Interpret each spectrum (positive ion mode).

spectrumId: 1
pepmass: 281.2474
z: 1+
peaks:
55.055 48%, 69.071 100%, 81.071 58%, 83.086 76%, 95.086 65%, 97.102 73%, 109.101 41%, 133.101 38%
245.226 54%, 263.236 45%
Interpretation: The ion is C18H33O2+. (p = 1.00). CE 27.5.
Fragment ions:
55.055 C4H7+
69.071 C5H9+
81.071 C6H9+
83.086 C6H11+ loss of C12H22O2
95.086 C7H11+ loss of C11H22O2
97.102 C7H13+ loss of C11H20O2
109.101 C8H13+ loss of C10H20O2
133.101 C10H13+ loss of C8H20O2
245.226 C18H29+ loss of 2 H2O
263.236 C18H31O+ loss of H2O

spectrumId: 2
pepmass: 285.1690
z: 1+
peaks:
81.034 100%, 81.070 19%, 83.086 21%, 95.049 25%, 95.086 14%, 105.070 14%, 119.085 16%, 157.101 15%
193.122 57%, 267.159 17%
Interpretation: C15H25O5+; most likely C15H24O5 as [M+H]+. No structure assigned. Class: Fatty Acyls. (p = 0.72). CE 27.5.
Fragment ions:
81.034 C5H5O+
81.070 C6H9+
83.086 C6H11+
95.049 C6H7O+ loss of C9H18O4
95.086 C7H11+ loss of C8H14O5
105.070 C8H9+ loss of C7H16O5
119.085 C9H11+ loss of C6H14O5
157.101 C12H13+ loss of C3H12O5
193.122 C12H17O2+ loss of C3H8O3
267.159 C15H23O4+ loss of H2O
Candidates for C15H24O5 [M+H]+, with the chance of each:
O=C(CCCCCCCc1ccco1)OCC(O)CO (in silico) 11%
CCC=CCC1C(=O)CCC1CC(=O)OCC(O)CO 10%
none of these 79%

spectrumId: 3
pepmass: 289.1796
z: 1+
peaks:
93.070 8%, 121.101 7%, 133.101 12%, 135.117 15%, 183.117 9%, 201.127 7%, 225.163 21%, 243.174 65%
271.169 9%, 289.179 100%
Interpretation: The ion is C18H25O3+. (p = 0.99). CE 27.5.
Fragment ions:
93.070 C7H9+ loss of C11H16O3
121.101 C9H13+ loss of C9H12O3
133.101 C10H13+ loss of C8H12O3
135.117 C10H15+ loss of C8H10O3
183.117 C14H15+ loss of C4H10O3
201.127 C14H17O+ loss of C4H8O2
225.163 C17H21+ loss of CH2O2 + H2O
243.174 C17H23O+ loss of CH2O2
271.169 C18H23O2+ loss of H2O
289.179 C18H25O3+ precursor

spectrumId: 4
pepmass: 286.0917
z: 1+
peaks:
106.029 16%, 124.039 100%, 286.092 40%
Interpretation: The ion is C12H16NO7+. (p = 1.00). CE 27.5.
Fragment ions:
106.029 C6H4NO+ loss of C6H12O6
124.039 C6H6NO2+ loss of C6H10O5
286.092 C12H16NO7+ precursor
Candidates, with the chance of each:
Buchananine, O=C(OCC1OC(O)C(O)C(O)C1O)c1cccnc1 as [M+H]+ 25%
O=CC(O)C(O)C(O)C(O)COC(=O)c1ccncc1 as [M+H]+ 6%
O=CC(O)C(O)C(O)C(O)COC(=O)c1cccnc1 as [M+H]+ 5%
N-Glucosylnicotinate, O=C(O)c1ccc[n+](C2OC(CO)C(O)C(O)C2O)c1 as [M]+ 3%
none of these 61%

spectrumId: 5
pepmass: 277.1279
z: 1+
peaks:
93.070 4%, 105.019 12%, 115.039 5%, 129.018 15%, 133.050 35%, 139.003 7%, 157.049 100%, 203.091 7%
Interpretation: Neutral formula C12H20O7 ([M+H]+); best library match Triethyl citrate, SMILES C(O)(CC(=O)OCC)(CC(=O)OCC)C(=O)OCC. CE 27.5.
Fragment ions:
105.019 C3H5O4+ loss of C9H16O3
115.039 C5H7O3+ loss of C7H14O4
129.018 C5H5O4+ loss of C7H16O3
133.050 C5H9O4+ loss of C7H12O3
157.049 C7H9O4+ loss of C5H12O3
203.091 C9H15O5+ loss of C3H6O2

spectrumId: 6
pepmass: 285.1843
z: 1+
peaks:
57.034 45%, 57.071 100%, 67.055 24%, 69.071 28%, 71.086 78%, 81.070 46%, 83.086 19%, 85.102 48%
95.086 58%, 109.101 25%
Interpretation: The ion is C19H25O2+. (p = 0.99). CE 27.5.
Fragment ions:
57.034 C3H5O+
57.071 C4H9+
67.055 C5H7+
69.071 C5H9+
71.086 C5H11+
81.070 C6H9+
83.086 C6H11+
85.102 C6H13+
95.086 C7H11+ loss of C12H14O2
109.101 C8H13+ loss of C11H12O2

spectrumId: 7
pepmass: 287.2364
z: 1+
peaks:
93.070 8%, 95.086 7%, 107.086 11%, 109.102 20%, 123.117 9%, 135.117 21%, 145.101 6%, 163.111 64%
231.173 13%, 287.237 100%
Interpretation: C20H31O+; most likely C20H30O as [M+H]+. No structure assigned. (p = 0.93). CE 27.5.
Fragment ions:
93.070 C7H9+ loss of C13H22O
95.086 C7H11+ loss of C13H20O
107.086 C8H11+ loss of C12H20O
109.102 C8H13+ loss of C12H18O
123.117 C9H15+ loss of C11H16O
135.117 C10H15+ loss of C10H16O
145.101 C11H13+ loss of C9H18O
163.111 C11H15O+ loss of C9H16
287.237 C20H31O+ precursor

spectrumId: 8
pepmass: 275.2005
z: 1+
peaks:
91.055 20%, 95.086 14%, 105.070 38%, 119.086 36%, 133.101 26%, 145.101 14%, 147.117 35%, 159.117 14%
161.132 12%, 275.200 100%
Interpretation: The ion is C18H27O2+. Class: Fatty Acyls. (p = 1.00). CE 27.5.
Fragment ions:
91.055 C7H7+ loss of C11H20O2
95.086 C7H11+ loss of C11H16O2
105.070 C8H9+ loss of C10H18O2
119.086 C9H11+ loss of C9H16O2
133.101 C10H13+ loss of C8H14O2
145.101 C11H13+ loss of C7H14O2
147.117 C11H15+ loss of C7H12O2
159.117 C12H15+ loss of C6H12O2
161.132 C12H17+ loss of C6H10O2
275.200 C18H27O2+ precursor

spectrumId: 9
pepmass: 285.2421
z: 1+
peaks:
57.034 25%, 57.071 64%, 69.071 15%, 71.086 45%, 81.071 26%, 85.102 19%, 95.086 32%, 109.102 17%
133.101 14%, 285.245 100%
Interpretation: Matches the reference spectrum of MG 14:0: C17H34O4, ion [M+H-H2O]+. CE 27.5.
Fragment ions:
57.034 C3H5O+
57.071 C4H9+
69.071 C5H9+
71.086 C5H11+
81.071 C6H9+
85.102 C6H13+
95.086 C7H11+ loss of C10H22O3
109.102 C8H13+ loss of C9H20O3
285.245 C17H33O3+ precursor

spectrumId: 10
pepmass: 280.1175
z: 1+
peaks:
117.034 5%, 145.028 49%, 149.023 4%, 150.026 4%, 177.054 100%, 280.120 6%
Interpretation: The ion is C14H18NO5+. (p = 0.96). CE 27.5.
Fragment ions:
117.034 C8H5O+ loss of C6H13NO4
145.028 C9H5O2+ loss of C5H13NO3
149.023 C8H5O3+ loss of C6H13NO2
177.054 C10H9O3+ loss of C4H9NO2
280.120 C14H18NO5+ precursor

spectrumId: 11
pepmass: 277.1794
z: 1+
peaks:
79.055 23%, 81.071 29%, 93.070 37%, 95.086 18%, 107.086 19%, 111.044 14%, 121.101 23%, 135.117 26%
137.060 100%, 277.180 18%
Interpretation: The ion is C17H25O3+. (p = 1.00). CE 27.5.
Fragment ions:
79.055 C6H7+ loss of C11H18O3
81.071 C6H9+ loss of C11H16O3
93.070 C7H9+ loss of C10H16O3
95.086 C7H11+ loss of C10H14O3
107.086 C8H11+ loss of C9H14O3
111.044 C6H7O2+ loss of C11H18O
121.101 C9H13+ loss of C8H12O3
135.117 C10H15+ loss of C7H10O3
137.060 C8H9O2+ loss of C9H16O
277.180 C17H25O3+ precursor

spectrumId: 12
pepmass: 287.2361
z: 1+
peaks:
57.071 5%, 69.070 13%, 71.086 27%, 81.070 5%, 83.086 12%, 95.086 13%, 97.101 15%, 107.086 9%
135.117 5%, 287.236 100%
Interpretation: The ion is C20H31O+. (p = 0.99). CE 27.5.
Fragment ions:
57.071 C4H9+
69.070 C5H9+
71.086 C5H11+
81.070 C6H9+
83.086 C6H11+
95.086 C7H11+ loss of C13H20O
97.101 C7H13+ loss of C13H18O
107.086 C8H11+ loss of C12H20O
135.117 C10H15+ loss of C10H16O
287.236 C20H31O+ precursor

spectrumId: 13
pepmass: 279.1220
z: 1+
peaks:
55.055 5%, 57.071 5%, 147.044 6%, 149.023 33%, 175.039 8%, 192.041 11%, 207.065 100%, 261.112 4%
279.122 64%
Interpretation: The ion is C15H19O5+. (p = 0.94). CE 27.5.
Fragment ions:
55.055 C4H7+
57.071 C4H9+
147.044 C9H7O2+ loss of C6H12O3
149.023 C8H5O3+ loss of C7H14O2
175.039 C10H7O3+ loss of C5H12O2
192.041 C10H8O4+•
207.065 C11H11O4+ loss of C4H8O
261.112 C15H17O4+ loss of H2O
279.122 C15H19O5+ precursor

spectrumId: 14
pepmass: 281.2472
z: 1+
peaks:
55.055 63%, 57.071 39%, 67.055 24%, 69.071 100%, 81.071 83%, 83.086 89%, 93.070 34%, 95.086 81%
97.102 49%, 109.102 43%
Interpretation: The ion is C18H33O2+. Class: Fatty Acyls. (p = 1.00). CE 27.5.
Fragment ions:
55.055 C4H7+
57.071 C4H9+
67.055 C5H7+
69.071 C5H9+
81.071 C6H9+
83.086 C6H11+ loss of C12H22O2
93.070 C7H9+ loss of C11H24O2
95.086 C7H11+ loss of C11H22O2
97.102 C7H13+ loss of C11H20O2
109.102 C8H13+ loss of C10H20O2

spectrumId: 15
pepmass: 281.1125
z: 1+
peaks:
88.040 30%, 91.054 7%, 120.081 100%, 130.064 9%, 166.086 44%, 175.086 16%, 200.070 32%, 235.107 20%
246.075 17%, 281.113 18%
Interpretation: [M+H]+ of Asp-Phe (C13H16N2O5); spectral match. NC(CC(=O)O)C(=O)NC(Cc1ccccc1)C(=O)O. CE 27.5.
Fragment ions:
88.040 C3H6NO2+ loss of C10H11NO3
91.054 C7H7+ benzyl/tropylium
120.081 C8H10N+ phenylalanine immonium
130.064 C9H8N+ loss of C4H9NO5
166.086 C9H12NO2+ from *NC(Cc1ccccc1)C(=O)O
175.086 C10H11N2O+ loss of C3H6O4
200.070 C12H10NO2+ loss of CH7NO3
235.107 C12H15N2O3+ loss of CH2O2
246.075 C13H12NO4+ loss of H2O + NH3
281.113 C13H17N2O5+ precursor

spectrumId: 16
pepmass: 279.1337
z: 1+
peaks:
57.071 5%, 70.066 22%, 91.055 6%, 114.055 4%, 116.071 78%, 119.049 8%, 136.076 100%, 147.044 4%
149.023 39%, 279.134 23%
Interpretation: Putatively tyrosyl-proline (C14H18N2O4, [M+H]+): NC(Cc1ccc(O)cc1)C(=O)N1CCCC1C(=O)O. CE 27.5.
Fragment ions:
70.066 C4H8N+ pyrrolinium (proline/pyrrolidine immonium)
91.055 C7H7+ benzyl/tropylium
114.055 C5H8NO2+ from *N1CCCC1C(=O)O
116.071 C5H10NO2+ from *N1CCCC1C(=O)O
119.049 C8H7O+ loss of C6H12N2O3
136.076 C8H10NO+ tyrosine immonium
147.044 C9H7O2+ loss of C5H12N2O2
149.023 C8H5O3+ loss of C6H14N2O
279.134 C14H19N2O4+ precursor

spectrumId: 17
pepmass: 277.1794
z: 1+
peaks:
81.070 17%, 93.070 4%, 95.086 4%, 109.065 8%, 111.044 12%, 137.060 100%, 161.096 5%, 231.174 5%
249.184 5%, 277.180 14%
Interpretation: The ion is C17H25O3+. (p = 1.00). CE 27.5.
Fragment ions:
81.070 C6H9+ loss of C11H16O3
93.070 C7H9+ loss of C10H16O3
95.086 C7H11+ loss of C10H14O3
109.065 C7H9O+ loss of C10H16O2
111.044 C6H7O2+ loss of C11H18O
137.060 C8H9O2+ loss of C9H16O
161.096 C11H13O+ loss of C6H12O2
231.174 C16H23O+ loss of CH2O2
249.184 C16H25O2+ loss of CO
277.180 C17H25O3+ precursor

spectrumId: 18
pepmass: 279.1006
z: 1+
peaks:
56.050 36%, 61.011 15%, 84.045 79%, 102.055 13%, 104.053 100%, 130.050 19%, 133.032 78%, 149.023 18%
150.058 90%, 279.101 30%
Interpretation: Putatively gamma-Glutamylmethionine (C10H18N2O5S, [M+H]+): CSCCC(NC(=O)CCC(N)C(=O)O)C(=O)O. CE 27.5.
Fragment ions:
56.050 C3H6N+
61.011 C2H5S+
84.045 C4H6NO+ loss of C6H13NO4S
102.055 C4H8NO2+ from *CCC(N)C(=O)O
104.053 C4H10NS+ loss of C6H9NO5
130.050 C5H8NO3+ from *C(=O)CCC(N)C(=O)O
133.032 C5H9O2S+ from *C(CCSC)C(=O)O
150.058 C5H12NO2S+ from *NC(CCSC)C(=O)O
279.101 C10H19N2O5S+ precursor

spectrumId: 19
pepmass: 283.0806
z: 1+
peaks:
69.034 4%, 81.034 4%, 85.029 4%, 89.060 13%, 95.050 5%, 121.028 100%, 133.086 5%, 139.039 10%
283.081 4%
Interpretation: The ion is C13H15O7+. (p = 1.00). CE 27.5.
Fragment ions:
69.034 C4H5O+
81.034 C5H5O+
85.029 C4H5O2+ loss of C9H10O5
89.060 C4H9O2+ loss of C9H6O5
95.050 C6H7O+ loss of C7H8O6
121.028 C7H5O2+ loss of C6H10O5
139.039 C7H7O3+ loss of C6H8O4
283.081 C13H15O7+ precursor

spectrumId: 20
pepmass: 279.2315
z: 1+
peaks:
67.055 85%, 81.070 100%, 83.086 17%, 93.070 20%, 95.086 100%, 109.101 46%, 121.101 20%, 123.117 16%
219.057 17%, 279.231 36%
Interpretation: The ion is C18H31O2+. (p = 1.00). CE 27.5.
Fragment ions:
67.055 C5H7+
81.070 C6H9+ loss of C12H22O2
83.086 C6H11+ loss of C12H20O2
93.070 C7H9+ loss of C11H22O2
95.086 C7H11+ loss of C11H20O2
109.101 C8H13+ loss of C10H18O2
121.101 C9H13+ loss of C9H18O2
123.117 C9H15+ loss of C9H16O2
279.231 C18H31O2+ precursor

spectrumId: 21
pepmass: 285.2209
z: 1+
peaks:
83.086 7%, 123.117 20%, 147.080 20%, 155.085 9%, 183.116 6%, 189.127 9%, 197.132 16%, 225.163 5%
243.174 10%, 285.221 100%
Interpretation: C20H29O+; most likely C20H28O as [M+H]+. No structure assigned. (p = 0.81). CE 27.5.
Fragment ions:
83.086 C6H11+
123.117 C9H15+ loss of C11H14O
147.080 C10H11O+ loss of C10H18
155.085 C12H11+ loss of C8H18O
183.116 C14H15+ loss of C6H14O
189.127 C13H17O+ loss of C7H12
197.132 C15H17+ loss of C5H12O
225.163 C17H21+ loss of C3H8O
243.174 C17H23O+ loss of C3H6
285.221 C20H29O+ precursor
Candidates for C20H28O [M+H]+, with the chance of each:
7-Dehydroabietanone, CC(C)c1ccc2c(c1)C(=O)CC1C(C)(C)CCCC21C 49%
none of these 51%

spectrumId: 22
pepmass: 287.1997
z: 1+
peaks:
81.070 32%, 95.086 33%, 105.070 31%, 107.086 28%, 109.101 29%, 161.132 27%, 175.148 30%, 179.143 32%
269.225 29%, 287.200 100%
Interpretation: The ion is C19H27O2+. (p = 1.00). CE 27.5.
Fragment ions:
81.070 C6H9+
95.086 C7H11+ loss of C12H16O2
105.070 C8H9+ loss of C11H18O2
107.086 C8H11+ loss of C11H16O2
109.101 C8H13+ loss of C11H14O2
161.132 C12H17+ loss of C7H10O2
175.148 C13H19+ loss of C6H8O2
179.143 C12H19O+ loss of C7H8O
287.200 C19H27O2+ precursor

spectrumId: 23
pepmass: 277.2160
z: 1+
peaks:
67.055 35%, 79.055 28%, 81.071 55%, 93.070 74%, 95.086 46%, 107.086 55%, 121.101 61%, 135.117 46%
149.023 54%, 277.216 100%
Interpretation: The ion is C18H29O2+. (p = 1.00). CE 27.5.
Fragment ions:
67.055 C5H7+
79.055 C6H7+ loss of C12H22O2
81.071 C6H9+ loss of C12H20O2
93.070 C7H9+ loss of C11H20O2
95.086 C7H11+ loss of C11H18O2
107.086 C8H11+ loss of C10H18O2
121.101 C9H13+ loss of C9H16O2
135.117 C10H15+ loss of C8H14O2
277.216 C18H29O2+ precursor

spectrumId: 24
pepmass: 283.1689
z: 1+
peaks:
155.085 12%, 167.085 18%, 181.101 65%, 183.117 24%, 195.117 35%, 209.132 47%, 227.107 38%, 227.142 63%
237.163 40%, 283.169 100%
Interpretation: The ion is C19H23O2+. (p = 0.99). CE 27.5.
Fragment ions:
155.085 C12H11+ loss of C7H12O2
167.085 C13H11+ loss of C6H12O2
181.101 C14H13+ loss of C5H10O2
183.117 C14H15+ loss of C5H8O2
195.117 C15H15+ loss of C4H8O2
209.132 C16H17+ loss of C3H6O2
227.107 C15H15O2+ loss of C4H8
227.142 C16H19O+ loss of C3H4O
237.163 C18H21+ loss of CH2O2
283.169 C19H23O2+ precursor

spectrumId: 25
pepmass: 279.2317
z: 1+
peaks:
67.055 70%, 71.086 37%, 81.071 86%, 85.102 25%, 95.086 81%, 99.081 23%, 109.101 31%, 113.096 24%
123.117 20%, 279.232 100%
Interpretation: The ion is C18H31O2+. (p = 1.00). CE 27.5.
Fragment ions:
67.055 C5H7+
71.086 C5H11+
81.071 C6H9+ loss of C12H22O2
85.102 C6H13+ loss of C12H18O2
95.086 C7H11+ loss of C11H20O2
99.081 C6H11O+ loss of C12H20O
109.101 C8H13+ loss of C10H18O2
113.096 C7H13O+ loss of C11H18O
123.117 C9H15+ loss of C9H16O2
279.232 C18H31O2+ precursor

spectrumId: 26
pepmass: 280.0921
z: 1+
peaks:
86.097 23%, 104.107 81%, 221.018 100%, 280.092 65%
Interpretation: Glycero-3-phosphocholine, C[N+](C)(C)CCOP(=O)([O-])OCC(O)CO; C8H20NO6P, [M+Na]+. No standard was run. (p = 0.98). CE 27.5.
Fragment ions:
86.097 C5H12N+ loss of C3H8NaO6P
104.107 C5H14NO+ choline
221.018 C5H11NaO6P+ from *CCOP(=O)([O-])OCC(O)CO
280.092 C8H20NNaO6P+ precursor
Candidates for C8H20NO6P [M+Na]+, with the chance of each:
Glycero-3-phosphocholine, C[N+](C)(C)CCOP(=O)([O-])OCC(O)CO 98%
none of these 2%

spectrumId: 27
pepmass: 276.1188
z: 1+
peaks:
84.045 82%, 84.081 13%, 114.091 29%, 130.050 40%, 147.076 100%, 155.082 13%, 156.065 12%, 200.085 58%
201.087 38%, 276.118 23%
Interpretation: The ion is C10H18N3O6+. (p = 1.00). CE 27.5.
Fragment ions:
84.045 C4H6NO+ loss of C6H12N2O5
84.081 C5H10N+ loss of C5H8N2O6
114.091 C6H12NO+ loss of C4H6N2O5
130.050 C5H8NO3+ loss of C5H10N2O3
147.076 C5H11N2O3+ loss of C5H7NO3
155.082 C7H11N2O2+ loss of C3H7NO4
156.065 C7H10NO3+ loss of C3H8N2O3
201.087 C8H13N2O4+ loss of C2H5NO2
276.118 C10H18N3O6+ precursor

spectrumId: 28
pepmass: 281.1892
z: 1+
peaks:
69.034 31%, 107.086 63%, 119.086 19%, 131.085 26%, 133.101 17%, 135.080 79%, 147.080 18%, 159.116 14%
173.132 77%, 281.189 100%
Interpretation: The ion is C20H25O+. (p = 0.98). CE 27.5.
Fragment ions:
69.034 C4H5O+
107.086 C8H11+ loss of C12H14O
119.086 C9H11+ loss of C11H14O
131.085 C10H11+ loss of C10H14O
133.101 C10H13+ loss of C10H12O
135.080 C9H11O+ loss of C11H14
147.080 C10H11O+ loss of C10H14
159.116 C12H15+ loss of C8H10O
173.132 C13H17+ loss of C7H8O
281.189 C20H25O+ precursor
Candidates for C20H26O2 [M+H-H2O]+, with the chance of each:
3,4-didehydroretinoic acid, CC(C=CC1=C(C)C=CCC1(C)C)=CC=CC(C)=CC(=O)O 6%
CC(C=CC1=CCC2CC1C2(C)C)=CC=CC(C)=CC(=O)O 5%
CC(C=O)=CC=CC(C)=CC=CC=C(C)C=CC=C(C)CO 4%
none of these 85%

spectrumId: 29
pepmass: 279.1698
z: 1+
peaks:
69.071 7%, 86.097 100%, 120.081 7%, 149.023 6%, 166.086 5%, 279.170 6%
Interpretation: C15H23N2O3+; most likely C15H22N2O3 as [M+H]+. No structure assigned. (p = 1.00). CE 27.5.
Fragment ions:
69.071 C5H9+
86.097 C5H12N+ loss of C10H11NO3
120.081 C8H10N+ loss of C7H13NO3
149.023 C8H5O3+ loss of C7H18N2
166.086 C9H12NO2+ loss of C6H11NO
279.170 C15H23N2O3+ precursor
Candidates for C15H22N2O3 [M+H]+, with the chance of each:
H-Ile-Phe, CCC(C)C(N)C(=O)NC(Cc1ccccc1)C(=O)O 17%
H-Leu-Phe-OH, CC(C)CC(N)C(=O)NC(Cc1ccccc1)C(=O)O 6%
none of these 77%

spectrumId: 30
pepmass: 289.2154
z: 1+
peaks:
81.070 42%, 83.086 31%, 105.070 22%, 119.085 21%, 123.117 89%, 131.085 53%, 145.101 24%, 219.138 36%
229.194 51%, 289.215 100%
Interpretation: The ion is C19H29O2+. (p = 1.00). CE 27.5.
Fragment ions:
81.070 C6H9+
83.086 C6H11+
105.070 C8H9+ loss of C11H20O2
119.085 C9H11+ loss of C10H18O2
123.117 C9H15+ loss of C10H14O2
131.085 C10H11+ loss of C9H18O2
145.101 C11H13+ loss of C8H16O2
219.138 C14H19O2+ loss of C5H10
229.194 C17H25+ loss of C2H4O2
289.215 C19H29O2+ precursor

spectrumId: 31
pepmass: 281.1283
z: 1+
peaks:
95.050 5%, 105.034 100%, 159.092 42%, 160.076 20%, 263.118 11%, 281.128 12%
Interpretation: C17H17N2O2+; most likely C17H16N2O2 as [M+H]+. No structure assigned. (p = 0.96). CE 27.5.
Fragment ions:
95.050 C6H7O+ loss of C11H10N2O
105.034 C7H5O+ loss of C10H12N2O
159.092 C10H11N2+ loss of C7H6O2
160.076 C10H10NO+ loss of C7H7NO
263.118 C17H15N2O+ loss of H2O
281.128 C17H17N2O2+ precursor
Candidates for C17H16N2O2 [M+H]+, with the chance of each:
N-[2-(5-hydroxy-1H-indol-3-yl)ethyl]benzamide, O=C(NCCc1c[nH]c2ccc(O)cc12)c1ccccc1 49%
N-[2-(2-oxo-1,3-dihydroindol-3-yl)ethyl]benzamide, O=C(NCCC1C(=O)Nc2ccccc21)c1ccccc1 6%
none of these 45%

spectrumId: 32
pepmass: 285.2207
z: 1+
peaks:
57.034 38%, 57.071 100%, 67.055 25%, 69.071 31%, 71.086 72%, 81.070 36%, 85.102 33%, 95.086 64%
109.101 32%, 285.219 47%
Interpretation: The ion is C20H29O+. (p = 1.00). CE 27.5.
Fragment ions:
57.034 C3H5O+
57.071 C4H9+
67.055 C5H7+
69.071 C5H9+
71.086 C5H11+
81.070 C6H9+
85.102 C6H13+
95.086 C7H11+ loss of C13H18O
109.101 C8H13+ loss of C12H16O
285.219 C20H29O+ precursor

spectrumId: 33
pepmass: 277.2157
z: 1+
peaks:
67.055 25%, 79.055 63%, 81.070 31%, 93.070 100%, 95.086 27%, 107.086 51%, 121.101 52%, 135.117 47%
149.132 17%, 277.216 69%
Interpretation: The ion is C18H29O2+. (p = 1.00). CE 27.5.
Fragment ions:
67.055 C5H7+
79.055 C6H7+ loss of C12H22O2
81.070 C6H9+ loss of C12H20O2
93.070 C7H9+ loss of C11H20O2
95.086 C7H11+ loss of C11H18O2
107.086 C8H11+ loss of C10H18O2
121.101 C9H13+ loss of C9H16O2
135.117 C10H15+ loss of C8H14O2
149.132 C11H17+ loss of C7H12O2
277.216 C18H29O2+ precursor

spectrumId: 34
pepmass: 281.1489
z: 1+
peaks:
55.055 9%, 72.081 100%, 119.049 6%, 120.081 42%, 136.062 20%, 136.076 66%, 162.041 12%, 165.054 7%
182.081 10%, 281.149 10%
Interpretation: Formula C14H20N2O4, ion [M+H]+. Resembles Val-Tyr (CC(C)C(N)C(=O)NC(Cc1ccc(O)cc1)C(=O)O) but not peak for peak; possibly an isomer. CE 27.5.
Fragment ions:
55.055 C4H7+
72.081 C4H10N+
119.049 C8H7O+ loss of C6H14N2O3
136.076 C8H10NO+ loss of C6H11NO3
165.054 C9H9O3+ loss of C5H12N2O
182.081 C9H12NO3+ loss of C5H9NO
281.149 C14H21N2O4+ precursor

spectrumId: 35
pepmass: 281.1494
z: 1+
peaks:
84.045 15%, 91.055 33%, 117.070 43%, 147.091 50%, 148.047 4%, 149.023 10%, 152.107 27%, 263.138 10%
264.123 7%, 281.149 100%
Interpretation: C14H21N2O4+; most likely C14H20N2O4 as [M+H]+. No structure assigned. (p = 0.83). CE 27.5.
Fragment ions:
84.045 C4H6NO+ loss of C10H15NO3
91.055 C7H7+ loss of C7H14N2O4
117.070 C9H9+ loss of C5H12N2O4
147.091 C9H11N2+ loss of C5H10O4
149.023 C8H5O3+ loss of C6H16N2O
152.107 C9H14NO+ loss of C5H7NO3
264.123 C14H18NO4+ loss of NH3
281.149 C14H21N2O4+ precursor
Candidates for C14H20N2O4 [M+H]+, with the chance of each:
NC(CCC(=O)NC(CO)Cc1ccccc1)C(=O)O (in silico) 20%
none of these 80%

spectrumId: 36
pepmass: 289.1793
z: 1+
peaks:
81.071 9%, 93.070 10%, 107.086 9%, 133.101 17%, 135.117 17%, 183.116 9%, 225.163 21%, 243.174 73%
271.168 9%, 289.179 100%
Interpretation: The ion is C18H25O3+. (p = 0.99). CE 27.5.
Fragment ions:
81.071 C6H9+
93.070 C7H9+ loss of C11H16O3
107.086 C8H11+ loss of C10H14O3
133.101 C10H13+ loss of C8H12O3
135.117 C10H15+ loss of C8H10O3
183.116 C14H15+ loss of C4H10O3
225.163 C17H21+ loss of CH2O2 + H2O
243.174 C17H23O+ loss of CH2O2
271.168 C18H23O2+ loss of H2O
289.179 C18H25O3+ precursor

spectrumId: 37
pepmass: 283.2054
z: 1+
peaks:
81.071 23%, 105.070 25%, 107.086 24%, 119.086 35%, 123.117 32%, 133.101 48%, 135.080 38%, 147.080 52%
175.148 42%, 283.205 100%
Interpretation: The ion is C20H27O+. (p = 1.00). CE 27.5.
Fragment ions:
81.071 C6H9+
105.070 C8H9+ loss of C12H18O
107.086 C8H11+ loss of C12H16O
119.086 C9H11+ loss of C11H16O
123.117 C9H15+ loss of C11H12O
133.101 C10H13+ loss of C10H14O
135.080 C9H11O+ loss of C11H16
147.080 C10H11O+ loss of C10H16
175.148 C13H19+ loss of C7H8O
283.205 C20H27O+ precursor

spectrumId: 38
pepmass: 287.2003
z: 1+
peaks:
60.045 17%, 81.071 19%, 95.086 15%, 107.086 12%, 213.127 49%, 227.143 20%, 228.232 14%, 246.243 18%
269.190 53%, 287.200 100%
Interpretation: The ion is C19H27O2+. (p = 0.99). CE 27.5.
Fragment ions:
81.071 C6H9+
95.086 C7H11+ loss of C12H16O2
107.086 C8H11+ loss of C11H16O2
213.127 C15H17O+ loss of C4H10O
227.143 C16H19O+ loss of C3H8O
269.190 C19H25O+ loss of H2O
287.200 C19H27O2+ precursor

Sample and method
Study organism: Oryza sativa
MS platform: Q Exactive
Study: Reference metabolome of Oryza sativa, several tissues, redundant spectra removed
